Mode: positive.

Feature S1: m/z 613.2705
MINOR, 4 to 15%: 139.075 [C8H11O2+] 147.117 [C11H15+] 157.086 [C8H13O3+] 159.064 [C7H11O4+] 165.127 [C11H17O+] 175.111 [C12H15O+] 189.127 [C13H17O+] 199.112 [C14H15O+] 218.126 236.136 254.146 271.154 [C14H23O5+]
MAJOR, 15 to 50%: 121.065 [C8H9O+] 193.122 [C12H17O2+] 207.137 [C13H19O2+] 211.132 [C12H19O3+] 229.143 [C12H21O4+] 289.164 [C14H25O6+] 437.143
DOMINANT, over 50%: 217.122 [C14H17O2+] 235.133 [C14H19O3+] 253.143 [C14H21O4+]
Assignment: Ion C26H45O16+, likely [M+H]+ of C26H44O16; structure open. Class: Fatty Acyls. Confidence 0.97. It comes off at 215 s.
Candidates for C26H44O16 [M+H]+, with the chance of each: CC(CC=CCC(C)C(CC(=O)O)OC1OC(CO)C(O)C(O)C1O)C(CC(=O)O)OC1OC(CO)C(O)C(O)C1O 0.18; none of these 0.82

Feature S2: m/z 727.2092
MINOR, 4 to 15%: 272.063 434.118
MAJOR, 15 to 50%: 433.113 [C21H21O10+]
DOMINANT, over 50%: 271.060 [C15H11O5+]
Assignment: Composition C32H39O19+; not identified further. Confidence 0.99. It comes off at 212 s.

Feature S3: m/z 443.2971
MINOR, 4 to 15%: 69.072 115.083 120.079 127.040 129.105 141.016 156.113 [C7H14N3O+] 158.092 [C6H12N3O2+] 176.123 263.098 272.183 289.050 383.168 385.144 441.207
MAJOR, 15 to 50%: 86.096 [C5H12N+] 116.071 [C5H10NO2+] 128.106 [C7H14NO+] 193.048 [C10H9O4+] 271.175 [C12H23N4O3+ loss of C8H16N2O2]
DOMINANT, over 50%: 175.118 [C6H15N4O2+] 443.297 [precursor]
Assignment: Ion C20H39N6O5+, likely [M+H]+ of C20H38N6O5; structure open. Class: Polypeptides. Confidence 0.94. It comes off at 213 s.
Candidates for C20H38N6O5 [M+H]+, with the chance of each: Leupeptin acid, CC(=O)NC(CC(C)C)C(=O)NC(CC(C)C)C(=O)NC(CCCN=C(N)N)C(=O)O 0.19; CCC(C)C(NC(C)=O)C(=O)NC(CC(C)C)C(=O)NC(CCCN=C(N)N)C(=O)O (in silico) 0.07; none of these 0.74

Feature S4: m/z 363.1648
TRACE, up to 4%: 100.046 107.049 112.046 112.984 171.092 345.208
MINOR, 4 to 15%: 69.035 97.029 110.033 120.081 123.080 [C8H11O+] 128.043 174.967 187.058 240.131
MAJOR, 15 to 50%: 81.033 [C5H5O+] 85.028 [C4H5O2+] 99.043 [C5H7O2+] 103.039 [C4H7O3+] 109.027 [C6H5O2+]
DOMINANT, over 50%: 127.038 [C6H7O3+]
Assignment: Composition C16H27O9+; not identified further. Confidence 1.00. It comes off at 215 s.

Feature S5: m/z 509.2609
TRACE, up to 4%: 132.102 187.107 202.126 378.166
MINOR, 4 to 15%: 137.078 201.124 236.148 247.129 [C10H19N2O5+] 251.102 [C12H15N2O4+] 263.139 279.097 [C13H15N2O5+] 506.333
MAJOR, 15 to 50%: 235.144 [C13H19N2O2+]
DOMINANT, over 50%: 136.075 [C8H10NO+]
Assignment: Ion C24H37N4O8+, likely [M+H]+ of C24H36N4O8; structure open. Class: Polypeptides. Confidence 0.96. It comes off at 213 s.
Candidates for C24H36N4O8 [M+H]+, with the chance of each: CC(C)CC(NC(=O)C(CC(=O)O)NC(=O)C(Cc1ccc(O)cc1)NC(=O)C(N)C(C)C)C(=O)O (in silico) 0.13; CCC(C)C(NC(=O)C(CC(=O)O)NC(=O)C(Cc1ccc(O)cc1)NC(=O)C(N)C(C)C)C(=O)O (in silico) 0.03; none of these 0.84

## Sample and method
Study organism: Homo sapiens
Mass spectrometer: maXis
Extract: ethanol
Method: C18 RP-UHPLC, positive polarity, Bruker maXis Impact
Material: celery
Title: CIAO C18-LC-MS/MS Positive Polarity
